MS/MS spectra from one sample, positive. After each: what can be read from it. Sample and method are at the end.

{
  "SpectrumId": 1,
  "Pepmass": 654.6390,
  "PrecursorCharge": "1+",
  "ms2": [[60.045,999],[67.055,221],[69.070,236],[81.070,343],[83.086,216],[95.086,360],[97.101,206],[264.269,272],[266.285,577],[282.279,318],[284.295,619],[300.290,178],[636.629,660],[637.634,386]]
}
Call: Ion C41H84NO4+, likely [M+H]+ of C41H83NO4; structure open. Class: Sphingolipids. Elutes at 457 s.
Fragment ions: 636.629 = C41H82NO3+ | 300.290 = C18H38NO2+ | 284.295 = C18H38NO+ | 282.279 = C18H36NO+ | 266.285 = C18H36N+ | 264.269 = C18H34N+ | 97.101 = C7H13+ | 95.086 = C7H11+ | 83.086 = C6H11+ | 81.070 = C6H9+ | 69.070 = C5H9+ | 67.055 = C5H7+ | 60.045 = C2H6NO+

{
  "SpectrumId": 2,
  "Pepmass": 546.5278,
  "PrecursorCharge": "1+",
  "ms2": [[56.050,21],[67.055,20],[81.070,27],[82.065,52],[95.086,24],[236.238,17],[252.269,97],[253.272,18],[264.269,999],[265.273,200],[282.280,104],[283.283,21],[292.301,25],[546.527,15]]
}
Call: Lipid: Cer 18:1;O2/18:1 (C36H69NO3, [M+H-H2O]+). Elutes at 454 s.
Fragment ions: 546.527 = C36H68NO2+ (precursor) | 282.280 = C18H36NO+ | 264.269 = C18H34N+ | 252.269 = C17H34N+ | 82.065 = C5H8N+

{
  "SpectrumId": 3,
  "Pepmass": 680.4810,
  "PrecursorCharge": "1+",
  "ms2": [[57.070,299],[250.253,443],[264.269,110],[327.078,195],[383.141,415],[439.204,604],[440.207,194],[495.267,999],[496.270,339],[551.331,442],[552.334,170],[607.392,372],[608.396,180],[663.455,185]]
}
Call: The ion is C42H67NO4P+. Class: Organic phosphoric acids and derivatives. Elutes at 453 s.
Fragment ions: 663.455 = C42H64O4P+ | 607.392 = C38H56O4P+ | 551.331 = C34H48O4P+ | 495.267 = C30H40O4P+ | 439.204 = C26H32O4P+ | 383.141 = C22H24O4P+ | 327.078 = C18H16O4P+ | 264.269 = C18H34N+ | 250.253 = C17H32N+ | 57.070 = C4H9+

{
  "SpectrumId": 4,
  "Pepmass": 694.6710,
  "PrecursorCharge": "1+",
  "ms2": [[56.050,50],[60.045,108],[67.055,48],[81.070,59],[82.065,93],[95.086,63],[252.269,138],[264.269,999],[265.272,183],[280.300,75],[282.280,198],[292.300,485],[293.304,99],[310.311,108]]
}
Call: Ion C44H88NO4+, likely [M+H]+ of C44H87NO4; structure open. Class: Sphingolipids. Elutes at 444 s.
Fragment ions: 310.311 = C20H40NO+ | 292.300 = C20H38N+ | 282.280 = C18H36NO+ | 280.300 = C19H38N+ | 264.269 = C18H34N+ | 252.269 = C17H34N+ | 95.086 = C7H11+ | 82.065 = C5H8N+ | 81.070 = C6H9+ | 67.055 = C5H7+ | 60.045 = C2H6NO+ | 56.050 = C3H6N+

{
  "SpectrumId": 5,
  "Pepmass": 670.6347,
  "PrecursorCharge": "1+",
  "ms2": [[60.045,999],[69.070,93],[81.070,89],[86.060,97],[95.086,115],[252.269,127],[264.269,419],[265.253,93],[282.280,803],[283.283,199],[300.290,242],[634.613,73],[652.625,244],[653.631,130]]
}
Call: The ion is C41H84NO5+. Class: Sphingolipids. Elutes at 461 s.
Fragment ions: 652.625 = C41H82NO4+ | 634.613 = C41H80NO3+ | 300.290 = C18H38NO2+ | 282.280 = C18H36NO+ | 265.253 = C18H33O+ | 264.269 = C18H34N+ | 252.269 = C17H34N+ | 95.086 = C7H11+ | 86.060 = C4H8NO+ | 81.070 = C6H9+ | 69.070 = C5H9+ | 60.045 = C2H6NO+

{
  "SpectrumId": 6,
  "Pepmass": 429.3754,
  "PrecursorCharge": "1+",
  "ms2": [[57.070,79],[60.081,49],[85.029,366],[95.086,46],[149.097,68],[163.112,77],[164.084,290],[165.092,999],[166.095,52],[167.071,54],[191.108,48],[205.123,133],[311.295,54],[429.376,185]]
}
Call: Level 4: C29H48O2 | [M+H]+. Elutes at 454 s.
Fragment ions: 429.376 = C29H49O2+ (precursor) | 311.295 = C20H39O2+ | 205.123 = C13H17O2+ | 191.108 = C12H15O2+ | 165.092 = C10H13O2+ | 164.084 = C10H12O2+• | 163.112 = C11H15O+ | 149.097 = C10H13O+ | 95.086 = C7H11+ | 85.029 = C4H5O2+ | 57.070 = C4H9+

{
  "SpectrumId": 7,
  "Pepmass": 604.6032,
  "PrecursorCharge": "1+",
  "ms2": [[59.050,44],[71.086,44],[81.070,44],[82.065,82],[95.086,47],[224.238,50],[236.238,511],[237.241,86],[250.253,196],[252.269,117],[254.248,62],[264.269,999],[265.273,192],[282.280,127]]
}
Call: Fragments are those of a ceramide. Mass fits Cer 40:1;O2, C40H79NO3, as [M+H-H2O]+. Only the total of carbons and double bonds is known. Elutes at 438 s.
Fragment ions: 282.280 = C18H36NO+ | 264.269 = C18H34N+ | 254.248 = C16H32NO+ | 252.269 = C17H34N+ | 250.253 = C17H32N+ | 236.238 = C16H30N+ | 224.238 = C15H30N+ | 95.086 = C7H11+ | 82.065 = C5H8N+ | 81.070 = C6H9+ | 71.086 = C5H11+ | 59.050 = C3H7O+

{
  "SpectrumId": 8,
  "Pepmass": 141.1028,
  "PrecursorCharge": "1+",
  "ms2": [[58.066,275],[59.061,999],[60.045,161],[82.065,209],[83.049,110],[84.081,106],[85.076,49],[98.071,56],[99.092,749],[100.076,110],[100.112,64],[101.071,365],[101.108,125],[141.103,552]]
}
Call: The ion is C7H13N2O+. Elutes at 462 s.
Fragment ions: 141.103 = C7H13N2O+ (precursor) | 101.071 = C4H9N2O+ | 100.076 = C5H10NO+ | 99.092 = C5H11N2+ | 85.076 = C4H9N2+ | 84.081 = C5H10N+ | 83.049 = C5H7O+ | 82.065 = C5H8N+ | 60.045 = C2H6NO+ | 59.061 = C2H7N2+ | 58.066 = C3H8N+

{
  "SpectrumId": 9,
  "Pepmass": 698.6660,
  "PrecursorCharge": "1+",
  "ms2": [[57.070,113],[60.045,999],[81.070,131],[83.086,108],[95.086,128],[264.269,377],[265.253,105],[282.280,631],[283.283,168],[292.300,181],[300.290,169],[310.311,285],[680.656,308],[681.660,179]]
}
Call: The ion is C43H88NO5+. Class: Sphingolipids. Elutes at 437 s.
Fragment ions: 680.656 = C43H86NO4+ | 310.311 = C20H40NO+ | 300.290 = C18H38NO2+ | 292.300 = C20H38N+ | 282.280 = C18H36NO+ | 265.253 = C18H33O+ | 264.269 = C18H34N+ | 95.086 = C7H11+ | 83.086 = C6H11+ | 81.070 = C6H9+ | 60.045 = C2H6NO+ | 57.070 = C4H9+

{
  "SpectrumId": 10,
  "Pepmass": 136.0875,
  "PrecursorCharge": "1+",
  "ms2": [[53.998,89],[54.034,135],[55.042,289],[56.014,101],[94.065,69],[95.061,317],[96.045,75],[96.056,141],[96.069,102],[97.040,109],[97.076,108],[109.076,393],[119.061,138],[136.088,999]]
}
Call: The ion is C7H10N3+. Elutes at 449 s.
Fragment ions: 136.088 = C7H10N3+ (precursor) | 119.061 = C7H7N2+ | 109.076 = C6H9N2+ | 97.076 = C5H9N2+ | 96.056 = C4H6N3+ | 95.061 = C5H7N2+ | 94.065 = C6H8N+ | 54.034 = C3H4N+

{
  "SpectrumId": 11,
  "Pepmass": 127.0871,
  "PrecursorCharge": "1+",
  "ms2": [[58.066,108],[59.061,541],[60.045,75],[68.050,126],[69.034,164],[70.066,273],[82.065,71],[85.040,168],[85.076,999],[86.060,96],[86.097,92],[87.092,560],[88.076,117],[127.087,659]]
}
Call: Ion C6H11N2O+, likely [M+H]+ of C6H10N2O; structure open. Elutes at 462 s.
Fragment ions: 127.087 = C6H11N2O+ (precursor) | 88.076 = C4H10NO+ | 86.060 = C4H8NO+ | 85.076 = C4H9N2+ | 85.040 = C3H5N2O+ | 82.065 = C5H8N+ | 70.066 = C4H8N+ | 69.034 = C4H5O+ | 68.050 = C4H6N+ | 60.045 = C2H6NO+ | 59.061 = C2H7N2+ | 58.066 = C3H8N+
Chance of each structure for C6H10N2O [M+H]+: 2,4-dimethyl-4,5-dihydro-1H-pyrimidin-6-one, CC1=NC(C)CC(=O)N1 (16%) | 2,5-dimethyl-4,5-dihydro-1H-pyrimidin-6-one, CC1=NCC(C)C(=O)N1 (6%) | something else (78%)

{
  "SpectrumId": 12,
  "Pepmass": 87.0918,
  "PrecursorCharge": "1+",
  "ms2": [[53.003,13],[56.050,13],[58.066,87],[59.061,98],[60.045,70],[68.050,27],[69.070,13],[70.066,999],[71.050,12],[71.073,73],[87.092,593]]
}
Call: The ion is C4H11N2+. Elutes at 443 s.
Fragment ions: 87.092 = C4H11N2+ (precursor) | 70.066 = C4H8N+ | 59.061 = C2H7N2+ | 58.066 = C3H8N+

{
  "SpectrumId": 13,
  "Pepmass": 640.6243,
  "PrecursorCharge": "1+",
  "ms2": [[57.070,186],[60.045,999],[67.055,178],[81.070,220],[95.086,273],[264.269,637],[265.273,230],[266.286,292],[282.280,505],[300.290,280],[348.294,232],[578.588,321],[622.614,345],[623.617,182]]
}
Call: Ion C40H82NO4+, likely [M+H]+ of C40H81NO4; structure open. Class: Sphingolipids. Elutes at 449 s.
Fragment ions: 622.614 = C40H80NO3+ | 578.588 = C38H76NO2+ | 300.290 = C18H38NO2+ | 282.280 = C18H36NO+ | 266.286 = C18H36N+ | 264.269 = C18H34N+ | 95.086 = C7H11+ | 81.070 = C6H9+ | 67.055 = C5H7+ | 60.045 = C2H6NO+ | 57.070 = C4H9+

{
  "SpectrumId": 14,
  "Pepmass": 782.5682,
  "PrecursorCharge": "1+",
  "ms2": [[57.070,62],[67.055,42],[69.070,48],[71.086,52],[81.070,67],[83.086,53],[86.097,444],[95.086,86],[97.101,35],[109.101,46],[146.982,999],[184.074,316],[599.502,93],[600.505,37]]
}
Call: Lipid PC 34:1 (C42H82NO8P, [M+Na]+); chains and positions are not fixed. Elutes at 462 s.
Fragment ions: 599.502 = C37H68NaO4+ | 146.982 = C2H5NaO4P+ | 109.101 = C8H13+ | 95.086 = C7H11+ | 86.097 = C5H12N+ | 83.086 = C6H11+ | 81.070 = C6H9+ | 71.086 = C5H11+ | 69.070 = C5H9+ | 67.055 = C5H7+ | 57.070 = C4H9+

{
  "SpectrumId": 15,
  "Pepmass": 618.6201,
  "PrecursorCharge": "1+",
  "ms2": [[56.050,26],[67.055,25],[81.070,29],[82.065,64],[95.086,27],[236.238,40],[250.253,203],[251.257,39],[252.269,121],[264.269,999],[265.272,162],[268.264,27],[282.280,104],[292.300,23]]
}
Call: Level 3: Cer 18:1;O2/23:0 | C41H81NO3 | [M+H-H2O]+. Elutes at 450 s.
Fragment ions: 282.280 = C18H36NO+ | 264.269 = C18H34N+ | 252.269 = C17H34N+ | 250.253 = C17H32N+ | 236.238 = C16H30N+ | 82.065 = C5H8N+

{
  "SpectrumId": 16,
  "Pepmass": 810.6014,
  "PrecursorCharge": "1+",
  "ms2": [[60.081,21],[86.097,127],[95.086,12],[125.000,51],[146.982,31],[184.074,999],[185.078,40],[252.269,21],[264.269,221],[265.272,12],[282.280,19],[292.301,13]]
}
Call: Lipid PC 38:4 (C46H84NO8P, [M+H]+); chains and positions are not fixed. Elutes at 446 s.
Fragment ions: 264.269 = C18H34N+ | 184.074 = C5H15NO4P+ | 125.000 = C2H6O4P+ | 86.097 = C5H12N+

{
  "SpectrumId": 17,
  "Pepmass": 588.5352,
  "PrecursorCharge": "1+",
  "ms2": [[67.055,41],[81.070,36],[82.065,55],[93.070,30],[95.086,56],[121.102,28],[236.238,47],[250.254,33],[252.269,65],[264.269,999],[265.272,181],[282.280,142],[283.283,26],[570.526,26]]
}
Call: Ion C38H70NO3+, likely [M+H]+ of C38H69NO3; structure open. Class: Sphingolipids. Elutes at 439 s.
Fragment ions: 282.280 = C18H36NO+ | 264.269 = C18H34N+ | 252.269 = C17H34N+ | 236.238 = C16H30N+ | 95.086 = C7H11+ | 82.065 = C5H8N+ | 67.055 = C5H7+

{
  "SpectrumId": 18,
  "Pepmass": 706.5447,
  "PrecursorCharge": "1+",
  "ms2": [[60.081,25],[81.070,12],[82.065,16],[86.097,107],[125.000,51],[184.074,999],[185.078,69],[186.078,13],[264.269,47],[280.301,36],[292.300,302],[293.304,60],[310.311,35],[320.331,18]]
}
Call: No confident match or formula. Elutes at 438 s.

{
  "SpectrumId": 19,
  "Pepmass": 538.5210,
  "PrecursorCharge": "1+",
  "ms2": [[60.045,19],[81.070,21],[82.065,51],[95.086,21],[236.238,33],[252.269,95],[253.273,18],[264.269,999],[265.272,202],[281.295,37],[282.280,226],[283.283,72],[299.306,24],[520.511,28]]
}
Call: Lipid: Cer 18:1;O2/16:0 (C34H67NO3, [M+H]+). Double-bond positions are not determined. Elutes at 458 s.
Fragment ions: 282.280 = C18H36NO+ | 264.269 = C18H34N+ | 252.269 = C17H34N+ | 82.065 = C5H8N+

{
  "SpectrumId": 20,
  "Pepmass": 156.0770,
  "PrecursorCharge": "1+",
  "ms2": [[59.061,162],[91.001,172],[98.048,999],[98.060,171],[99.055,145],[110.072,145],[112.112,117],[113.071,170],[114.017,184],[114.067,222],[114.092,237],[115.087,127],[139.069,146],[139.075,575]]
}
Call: The ion is C6H10N3O2+. Elutes at 443 s.
Fragment ions: 139.075 = C6H9N3O+• | 114.067 = C4H8N3O+ | 113.071 = C5H9N2O+ | 110.072 = C5H8N3+ | 99.055 = C4H7N2O+ | 98.060 = C5H8NO+ | 59.061 = C2H7N2+

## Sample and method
Species: Mus musculus
Mass spectrometer: Q-Exactive
Preparation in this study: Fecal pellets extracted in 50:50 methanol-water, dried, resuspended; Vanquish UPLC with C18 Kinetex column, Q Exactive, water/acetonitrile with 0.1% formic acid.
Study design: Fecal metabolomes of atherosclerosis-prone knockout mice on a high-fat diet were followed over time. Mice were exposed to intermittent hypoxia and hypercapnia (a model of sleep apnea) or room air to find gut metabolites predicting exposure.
Material: feces
Title: assorted dataset
Keywords: hypoxia atherosclerosis sleep apnea
Accession: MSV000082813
